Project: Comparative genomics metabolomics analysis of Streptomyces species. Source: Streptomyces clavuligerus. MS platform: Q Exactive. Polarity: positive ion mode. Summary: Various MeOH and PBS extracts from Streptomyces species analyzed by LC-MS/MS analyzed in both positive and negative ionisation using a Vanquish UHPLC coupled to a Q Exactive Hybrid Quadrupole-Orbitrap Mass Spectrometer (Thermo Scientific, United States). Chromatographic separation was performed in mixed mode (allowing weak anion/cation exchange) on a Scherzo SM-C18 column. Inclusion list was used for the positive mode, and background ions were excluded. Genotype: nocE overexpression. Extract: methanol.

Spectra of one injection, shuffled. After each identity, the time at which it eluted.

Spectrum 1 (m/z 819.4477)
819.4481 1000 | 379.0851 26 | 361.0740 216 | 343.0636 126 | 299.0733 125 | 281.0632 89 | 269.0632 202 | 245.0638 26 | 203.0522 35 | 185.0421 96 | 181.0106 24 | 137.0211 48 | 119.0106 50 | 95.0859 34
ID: Likely formula C42H68O14 ([M+Na]+, ion C42H68NaO14+). Likely class: Prenol lipids. Eluted at 13.5 min.
Chance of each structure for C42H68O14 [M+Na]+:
Soyasaponin III, CC1(C)CC(O)C2(C)CCC3(C)C(=CCC4C5(C)CCC(OC6OC(C(=O)O)C(O)C(O)C6OC6OC(CO)C(O)C(O)C6O)C(C)(CO)C5CCC43C)C2C1, p=0.47
CC1(C)CCC2(CO)C(O)CC3(C)C(=CCC4C5(C)CCC(OC6OC(C(=O)O)C(O)C(O)C6OC6OC(CO)C(O)C(O)C6O)C(C)(C)C5CCC43C)C2C1, p=0.05
CC1(C)CCC2(C(=O)O)CCC3(C)C(CCC4C5(C)CCCC(C)(OC6OC(C(=O)O)C(O)C(O)C6OC6OC(CO)C(O)C(O)C6O)C5CCC43C)C2(C)C1, p=0.04
not listed, p=0.44
Annotated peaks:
m/z 819.4481 C42H68NaO14+ precursor
m/z 379.0851 C12H20NaO12+
m/z 361.0740 C12H18NaO11+
m/z 343.0636 C12H16NaO10+
m/z 299.0733 C11H16NaO8+
m/z 281.0632 C11H14NaO7+
m/z 269.0632 C10H14NaO7+
m/z 245.0638 C8H14NaO7+
m/z 203.0522 C6H12NaO6+
m/z 185.0421 C6H10NaO5+
m/z 181.0106 C6H6NaO5+
m/z 137.0211 C5H6NaO3+
m/z 119.0106 C5H4NaO2+
m/z 95.0859 C7H11+

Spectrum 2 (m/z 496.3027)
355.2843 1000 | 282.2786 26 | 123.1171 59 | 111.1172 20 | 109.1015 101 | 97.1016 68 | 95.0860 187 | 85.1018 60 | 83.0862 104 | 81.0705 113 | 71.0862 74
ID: Composition C23H47NO8P+; not identified further. Likely class: Glycerophospholipids. Eluted at 13.1 min.
Annotated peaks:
m/z 355.2843 C21H39O4+
m/z 123.1171 C9H15+
m/z 109.1015 C8H13+
m/z 97.1016 C7H13+
m/z 95.0860 C7H11+
m/z 85.1018 C6H13+
m/z 83.0862 C6H11+
m/z 81.0705 C6H9+
m/z 71.0862 C5H11+

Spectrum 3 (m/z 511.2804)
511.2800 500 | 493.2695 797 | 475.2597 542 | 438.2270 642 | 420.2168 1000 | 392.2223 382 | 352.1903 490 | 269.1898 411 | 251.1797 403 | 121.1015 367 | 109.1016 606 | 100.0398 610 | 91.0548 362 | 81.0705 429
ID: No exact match. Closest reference: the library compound, CC(=O)C1C(C)CC2C1C=CC1C3CC=CC(=O)NCCC(O)c4[nH]c(O)c(c4O)C(=O)C=CC3CC12 ([M+H]+ 509.2646), shifted by +2.0157 (+H2). Likely C29H38N2O6, observed as [M+H]+. The link is tentative. Eluted at 13.7 min.
Annotated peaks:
m/z 511.2800 C29H39N2O6+ precursor
m/z 493.2695 C29H37N2O5+
m/z 475.2597 C29H35N2O4+
m/z 438.2270 C26H32NO5+
m/z 420.2168 C26H30NO4+
m/z 392.2223 C25H30NO3+
m/z 269.1898 C19H25O+
m/z 251.1797 C19H23+
m/z 121.1015 C9H13+
m/z 109.1016 C8H13+
m/z 100.0398 C4H6NO2+
m/z 91.0548 C7H7+
m/z 81.0705 C6H9+

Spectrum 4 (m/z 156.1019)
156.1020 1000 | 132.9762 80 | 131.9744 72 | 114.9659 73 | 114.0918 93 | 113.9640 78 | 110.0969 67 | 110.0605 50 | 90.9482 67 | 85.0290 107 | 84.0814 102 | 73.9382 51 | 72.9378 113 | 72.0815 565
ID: Composition C8H14NO2+; not identified further. Eluted at 15.8 min.
Annotated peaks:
m/z 156.1020 C8H14NO2+ precursor
m/z 114.0918 C6H12NO+
m/z 110.0969 C7H12N+
m/z 110.0605 C6H8NO+
m/z 85.0290 C4H5O2+
m/z 84.0814 C5H10N+
m/z 72.0815 C4H10N+

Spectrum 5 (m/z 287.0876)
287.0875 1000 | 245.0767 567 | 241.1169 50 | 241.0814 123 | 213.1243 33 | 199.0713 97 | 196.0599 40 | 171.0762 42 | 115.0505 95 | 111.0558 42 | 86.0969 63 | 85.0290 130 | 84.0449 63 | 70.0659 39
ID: Composition C11H15N2O7+; not identified further. Likely class: Carboxylic acids and derivatives. Eluted at 15.6 min.
Annotated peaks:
m/z 287.0875 C11H15N2O7+ precursor
m/z 245.0767 C9H13N2O6+
m/z 241.0814 C10H13N2O5+
m/z 199.0713 C8H11N2O4+
m/z 196.0599 C9H10NO4+
m/z 171.0762 C7H11N2O3+
m/z 115.0505 C4H7N2O2+
m/z 111.0558 C5H7N2O+
m/z 86.0969 C5H12N+
m/z 85.0290 C4H5O2+
m/z 84.0449 C4H6NO+
m/z 70.0659 C4H8N+

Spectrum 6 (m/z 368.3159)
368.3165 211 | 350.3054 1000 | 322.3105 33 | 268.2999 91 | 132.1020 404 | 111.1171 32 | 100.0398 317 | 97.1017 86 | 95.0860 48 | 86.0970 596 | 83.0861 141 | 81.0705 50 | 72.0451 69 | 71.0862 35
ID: Composition C22H42NO3+; not identified further. Likely class: Fatty Acyls. Eluted at 14.4 min.
Annotated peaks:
m/z 368.3165 C22H42NO3+ precursor
m/z 350.3054 C22H40NO2+
m/z 268.2999 C18H38N+
m/z 132.1020 C6H14NO2+
m/z 100.0398 C4H6NO2+
m/z 97.1017 C7H13+
m/z 95.0860 C7H11+
m/z 86.0970 C5H12N+
m/z 83.0861 C6H11+
m/z 81.0705 C6H9+
m/z 72.0451 C3H6NO+

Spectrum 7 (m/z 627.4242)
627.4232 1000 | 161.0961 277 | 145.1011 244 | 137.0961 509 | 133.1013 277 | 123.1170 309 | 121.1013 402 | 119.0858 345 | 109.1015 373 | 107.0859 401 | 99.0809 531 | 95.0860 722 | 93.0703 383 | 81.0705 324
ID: Level 3: related to the [M+H]+ ion of carbenoxolone, CC1(C(=O)O)CCC2(C)CCC3(C)C(=CC(=O)C4C5(C)CCC(OC(=O)CCC(=O)O)C(C)(C)C5CCC43C)C2C1, with +C4H8 (+56.0626 Da). Likely C38H58O7, observed as [M+H]+. The scaffold is a hypothesis. Eluted at 13.5 min.
Annotated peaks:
m/z 627.4232 C38H59O7+ precursor
m/z 161.0961 C11H13O+
m/z 145.1011 C11H13+
m/z 133.1013 C10H13+
m/z 123.1170 C9H15+
m/z 121.1013 C9H13+
m/z 119.0858 C9H11+
m/z 109.1015 C8H13+
m/z 107.0859 C8H11+
m/z 95.0860 C7H11+
m/z 93.0703 C7H9+
m/z 81.0705 C6H9+

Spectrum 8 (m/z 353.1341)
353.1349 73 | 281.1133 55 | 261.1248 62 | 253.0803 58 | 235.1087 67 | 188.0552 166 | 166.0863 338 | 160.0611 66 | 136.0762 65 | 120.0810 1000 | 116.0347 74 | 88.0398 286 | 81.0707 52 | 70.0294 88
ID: Likely formula C16H20N2O7 ([M+H]+, ion C16H21N2O7+). Likely class: Carboxylic acids and derivatives. Eluted at 15.6 min.
Annotated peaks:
m/z 353.1349 C16H21N2O7+ precursor
m/z 281.1133 C13H17N2O5+
m/z 235.1087 C12H15N2O3+
m/z 188.0552 C7H10NO5+
m/z 166.0863 C9H12NO2+
m/z 160.0611 C6H10NO4+
m/z 136.0762 C8H10NO+
m/z 120.0810 C8H10N+
m/z 116.0347 C4H6NO3+
m/z 88.0398 C3H6NO2+
m/z 81.0707 C6H9+
m/z 70.0294 C3H4NO+

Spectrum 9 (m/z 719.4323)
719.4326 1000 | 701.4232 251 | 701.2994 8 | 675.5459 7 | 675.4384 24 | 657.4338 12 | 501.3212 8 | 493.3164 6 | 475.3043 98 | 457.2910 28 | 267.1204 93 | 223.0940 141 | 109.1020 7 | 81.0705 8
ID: Likely formula C38H64O11 ([M+Na]+, ion C38H64NaO11+). Eluted at 14.7 min.
Annotated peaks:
m/z 719.4326 C38H64NaO11+ precursor
m/z 701.4232 C38H62NaO10+
m/z 657.4338 C37H62NaO8+
m/z 475.3043 C26H44NaO6+
m/z 267.1204 C12H20NaO5+
m/z 223.0940 C10H16NaO4+

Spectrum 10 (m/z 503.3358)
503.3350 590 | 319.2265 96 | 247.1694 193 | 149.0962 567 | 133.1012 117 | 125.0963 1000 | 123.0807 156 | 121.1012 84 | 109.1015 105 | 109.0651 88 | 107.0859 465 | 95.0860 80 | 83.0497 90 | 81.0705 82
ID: Precursor ion composition C30H47O6+; no structure assigned. Eluted at 13.2 min.
Annotated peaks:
m/z 503.3350 C30H47O6+ precursor
m/z 319.2265 C20H31O3+
m/z 247.1694 C16H23O2+
m/z 149.0962 C10H13O+
m/z 133.1012 C10H13+
m/z 125.0963 C8H13O+
m/z 123.0807 C8H11O+
m/z 121.1012 C9H13+
m/z 109.1015 C8H13+
m/z 109.0651 C7H9O+
m/z 107.0859 C8H11+
m/z 95.0860 C7H11+
m/z 83.0497 C5H7O+
m/z 81.0705 C6H9+

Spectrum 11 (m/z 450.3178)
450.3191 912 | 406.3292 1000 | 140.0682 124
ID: Composition C24H45NNaO5+; not identified further. This ion alone may not settle the call. Eluted at 15.2 min.
Annotated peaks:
m/z 450.3191 C24H45NNaO5+ precursor
m/z 406.3292 C23H45NNaO3+
m/z 140.0682 C5H11NNaO2+

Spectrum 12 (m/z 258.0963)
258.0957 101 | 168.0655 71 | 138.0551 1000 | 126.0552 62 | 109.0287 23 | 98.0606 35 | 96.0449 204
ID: Composition C11H16NO6+; not identified further. Eluted at 15.7 min.
Chance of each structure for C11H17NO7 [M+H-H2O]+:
C=CC(=O)N(C(C)=O)C1C(O)OC(CO)C(O)C1O, p=0.25
CC(O)=NC1C2OCC(O2)C(O)C1OC(C)C(=O)O, p=0.03
not listed, p=0.72
Annotated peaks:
m/z 258.0957 C11H16NO6+ precursor
m/z 168.0655 C8H10NO3+
m/z 138.0551 C7H8NO2+
m/z 126.0552 C6H8NO2+
m/z 96.0449 C5H6NO+

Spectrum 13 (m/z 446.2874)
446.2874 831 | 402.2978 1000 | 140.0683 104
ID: Likely formula C24H41NO5 ([M+Na]+, ion C24H41NNaO5+). Eluted at 13.4 min.
Annotated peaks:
m/z 446.2874 C24H41NNaO5+ precursor
m/z 402.2978 C23H41NNaO3+
m/z 140.0683 C5H11NNaO2+

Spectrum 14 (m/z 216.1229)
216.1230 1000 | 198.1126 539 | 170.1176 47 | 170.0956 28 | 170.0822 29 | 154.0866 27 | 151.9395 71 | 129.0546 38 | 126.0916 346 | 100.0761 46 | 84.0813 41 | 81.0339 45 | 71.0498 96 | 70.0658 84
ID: Composition C10H18NO4+; not identified further. Eluted at 16.0 min.
Annotated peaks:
m/z 216.1230 C10H18NO4+ precursor
m/z 198.1126 C10H16NO3+
m/z 170.1176 C9H16NO2+
m/z 170.0822 C8H12NO3+
m/z 154.0866 C8H12NO2+
m/z 129.0546 C6H9O3+
m/z 126.0916 C7H12NO+
m/z 100.0761 C5H10NO+
m/z 84.0813 C5H10N+
m/z 81.0339 C5H5O+
m/z 71.0498 C4H7O+
m/z 70.0658 C4H8N+

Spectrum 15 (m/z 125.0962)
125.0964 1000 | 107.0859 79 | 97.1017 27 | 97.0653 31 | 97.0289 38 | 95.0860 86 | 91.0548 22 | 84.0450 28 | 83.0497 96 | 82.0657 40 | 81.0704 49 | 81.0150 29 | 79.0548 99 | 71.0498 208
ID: Composition C8H13O+; not identified further. Eluted at 15.6 min.
Annotated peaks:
m/z 125.0964 C8H13O+ precursor
m/z 107.0859 C8H11+
m/z 97.1017 C7H13+
m/z 97.0653 C6H9O+
m/z 95.0860 C7H11+
m/z 91.0548 C7H7+
m/z 83.0497 C5H7O+
m/z 81.0704 C6H9+
m/z 79.0548 C6H7+
m/z 71.0498 C4H7O+

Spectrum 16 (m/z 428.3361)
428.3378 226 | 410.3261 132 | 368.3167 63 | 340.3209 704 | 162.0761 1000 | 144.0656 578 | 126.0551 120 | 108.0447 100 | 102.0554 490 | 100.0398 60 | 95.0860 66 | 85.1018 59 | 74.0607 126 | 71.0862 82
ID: Composition C24H46NO5+; not identified further. Eluted at 15.2 min.
Annotated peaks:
m/z 428.3378 C24H46NO5+ precursor
m/z 410.3261 C24H44NO4+
m/z 368.3167 C22H42NO3+
m/z 340.3209 C21H42NO2+
m/z 162.0761 C6H12NO4+
m/z 144.0656 C6H10NO3+
m/z 126.0551 C6H8NO2+
m/z 108.0447 C6H6NO+
m/z 102.0554 C4H8NO2+
m/z 100.0398 C4H6NO2+
m/z 95.0860 C7H11+
m/z 85.1018 C6H13+
m/z 74.0607 C3H8NO+
m/z 71.0862 C5H11+

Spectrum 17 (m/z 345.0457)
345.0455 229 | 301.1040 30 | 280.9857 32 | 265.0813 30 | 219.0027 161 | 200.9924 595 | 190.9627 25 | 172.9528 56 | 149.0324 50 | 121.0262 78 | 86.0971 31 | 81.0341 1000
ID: Neutral formula C10H15N2O8P ([M+Na]+); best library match Thymidine 5'-monophosphate, SMILES Cc1cn(C2CC(O)C(COP(=O)(O)O)O2)c(=O)[nH]c1=O. (Pyrimidine nucleotides). Eluted at 15.8 min.
Annotated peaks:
m/z 345.0455 C10H15N2NaO8P+ precursor
m/z 219.0027 C5H9NaO6P+
m/z 200.9924 C5H7NaO5P+
m/z 149.0324 C5H6N2NaO2+
m/z 121.0262 C5H6NaO2+
m/z 81.0341 C5H5O+

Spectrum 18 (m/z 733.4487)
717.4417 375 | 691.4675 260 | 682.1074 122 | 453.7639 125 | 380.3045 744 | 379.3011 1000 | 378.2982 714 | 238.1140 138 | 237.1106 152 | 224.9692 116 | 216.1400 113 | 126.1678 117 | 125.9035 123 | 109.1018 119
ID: Likely formula C39H66O11 ([M+Na]+, ion C39H66NaO11+). This ion alone may not settle the call. Eluted at 14.8 min.
Annotated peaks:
m/z 380.3045 C25H41NaO+•
m/z 379.3011 C27H39O+
m/z 237.1106 C11H18NaO4+
m/z 109.1018 C8H13+

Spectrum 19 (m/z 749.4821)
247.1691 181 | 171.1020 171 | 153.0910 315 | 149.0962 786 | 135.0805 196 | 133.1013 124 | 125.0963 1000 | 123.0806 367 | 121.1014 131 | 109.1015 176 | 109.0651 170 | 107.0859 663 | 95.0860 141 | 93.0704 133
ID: Composition C42H69O11+; not identified further. Eluted at 13.3 min.
Annotated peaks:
m/z 247.1691 C16H23O2+
m/z 171.1020 C9H15O3+
m/z 153.0910 C9H13O2+
m/z 149.0962 C10H13O+
m/z 135.0805 C9H11O+
m/z 133.1013 C10H13+
m/z 125.0963 C8H13O+
m/z 123.0806 C8H11O+
m/z 121.1014 C9H13+
m/z 109.1015 C8H13+
m/z 109.0651 C7H9O+
m/z 107.0859 C8H11+
m/z 95.0860 C7H11+
m/z 93.0704 C7H9+

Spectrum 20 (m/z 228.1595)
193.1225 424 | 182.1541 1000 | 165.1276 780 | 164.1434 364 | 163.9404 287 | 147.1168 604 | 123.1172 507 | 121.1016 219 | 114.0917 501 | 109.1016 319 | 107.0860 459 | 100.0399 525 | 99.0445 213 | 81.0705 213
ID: Composition C12H22NO3+; not identified further. Eluted at 15.8 min.
Annotated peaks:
m/z 193.1225 C12H17O2+
m/z 182.1541 C11H20NO+
m/z 165.1276 C11H17O+
m/z 164.1434 C11H18N+
m/z 147.1168 C11H15+
m/z 123.1172 C9H15+
m/z 121.1016 C9H13+
m/z 114.0917 C6H12NO+
m/z 109.1016 C8H13+
m/z 107.0860 C8H11+
m/z 100.0399 C4H6NO2+
m/z 99.0445 C5H7O2+
m/z 81.0705 C6H9+

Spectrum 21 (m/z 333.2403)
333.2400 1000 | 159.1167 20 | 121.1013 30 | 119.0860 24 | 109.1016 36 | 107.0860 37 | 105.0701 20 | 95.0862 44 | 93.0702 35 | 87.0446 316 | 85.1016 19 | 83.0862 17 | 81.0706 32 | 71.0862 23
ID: Composition C19H34NaO3+; not identified further. This ion alone may not settle the call. Eluted at 13.2 min.
Annotated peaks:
m/z 333.2400 C19H34NaO3+ precursor
m/z 159.1167 C12H15+
m/z 121.1013 C9H13+
m/z 119.0860 C9H11+
m/z 109.1016 C8H13+
m/z 107.0860 C8H11+
m/z 105.0701 C8H9+
m/z 95.0862 C7H11+
m/z 93.0702 C7H9+
m/z 87.0446 C4H7O2+
m/z 85.1016 C6H13+
m/z 83.0862 C6H11+
m/z 81.0706 C6H9+
m/z 71.0862 C5H11+

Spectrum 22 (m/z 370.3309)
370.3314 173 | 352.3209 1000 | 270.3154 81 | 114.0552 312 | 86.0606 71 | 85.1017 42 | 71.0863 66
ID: Composition C22H44NO3+; not identified further. Eluted at 15.2 min.
Annotated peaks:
m/z 370.3314 C22H44NO3+ precursor
m/z 352.3209 C22H42NO2+
m/z 270.3154 C18H40N+
m/z 114.0552 C5H8NO2+
m/z 86.0606 C4H8NO+
m/z 85.1017 C6H13+
m/z 71.0863 C5H11+

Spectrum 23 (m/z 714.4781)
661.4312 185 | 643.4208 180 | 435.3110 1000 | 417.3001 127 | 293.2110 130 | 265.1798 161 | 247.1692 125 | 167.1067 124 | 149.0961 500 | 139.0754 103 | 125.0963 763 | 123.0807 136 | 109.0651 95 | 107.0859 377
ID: Likely formula C38H64O11 ([M+NH4]+, ion C38H68NO11+). Eluted at 14.8 min.
Annotated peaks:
m/z 661.4312 C38H61O9+
m/z 643.4208 C38H59O8+
m/z 435.3110 C26H43O5+
m/z 417.3001 C26H41O4+
m/z 293.2110 C18H29O3+
m/z 265.1798 C16H25O3+
m/z 247.1692 C16H23O2+
m/z 167.1067 C10H15O2+
m/z 149.0961 C10H13O+
m/z 139.0754 C8H11O2+
m/z 125.0963 C8H13O+
m/z 123.0807 C8H11O+
m/z 109.0651 C7H9O+
m/z 107.0859 C8H11+

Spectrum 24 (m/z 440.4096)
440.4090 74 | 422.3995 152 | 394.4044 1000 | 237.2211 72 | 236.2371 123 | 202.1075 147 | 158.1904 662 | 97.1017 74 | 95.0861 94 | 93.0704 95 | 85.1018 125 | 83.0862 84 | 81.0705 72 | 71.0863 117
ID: Likely formula C27H53NO3 ([M+H]+, ion C27H54NO3+). Likely class: Fatty Acyls. Eluted at 14.5 min.
Annotated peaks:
m/z 440.4090 C27H54NO3+ precursor
m/z 422.3995 C27H52NO2+
m/z 394.4044 C26H52NO+
m/z 237.2211 C16H29O+
m/z 236.2371 C16H30N+
m/z 158.1904 C10H24N+
m/z 97.1017 C7H13+
m/z 95.0861 C7H11+
m/z 93.0704 C7H9+
m/z 85.1018 C6H13+
m/z 83.0862 C6H11+
m/z 81.0705 C6H9+
m/z 71.0863 C5H11+

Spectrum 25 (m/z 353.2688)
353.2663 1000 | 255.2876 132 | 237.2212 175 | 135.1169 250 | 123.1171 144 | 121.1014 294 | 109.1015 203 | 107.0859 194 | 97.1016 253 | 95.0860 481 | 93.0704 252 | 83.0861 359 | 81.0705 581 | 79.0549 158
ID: Tentative: MG 18:3 (C21H36O4, [M+H]+). Double-bond position and branching are not determined. (monoacylglycerol). Eluted at 13.8 min.
Annotated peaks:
m/z 353.2663 C21H37O4+ precursor
m/z 135.1169 C10H15+
m/z 123.1171 C9H15+
m/z 121.1014 C9H13+
m/z 109.1015 C8H13+
m/z 107.0859 C8H11+
m/z 97.1016 C7H13+
m/z 95.0860 C7H11+
m/z 93.0704 C7H9+
m/z 83.0861 C6H11+
m/z 81.0705 C6H9+
m/z 79.0549 C6H7+

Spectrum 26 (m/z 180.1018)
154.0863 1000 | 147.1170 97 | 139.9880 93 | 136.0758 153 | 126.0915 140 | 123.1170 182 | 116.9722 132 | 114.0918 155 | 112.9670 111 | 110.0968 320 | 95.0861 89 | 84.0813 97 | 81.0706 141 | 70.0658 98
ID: Composition C10H14NO2+; not identified further. Eluted at 15.6 min.
Annotated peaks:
m/z 154.0863 C8H12NO2+
m/z 136.0758 C8H10NO+
m/z 126.0915 C7H12NO+
m/z 114.0918 C6H12NO+
m/z 110.0968 C7H12N+
m/z 95.0861 C7H11+
m/z 84.0813 C5H10N+
m/z 81.0706 C6H9+
m/z 70.0658 C4H8N+
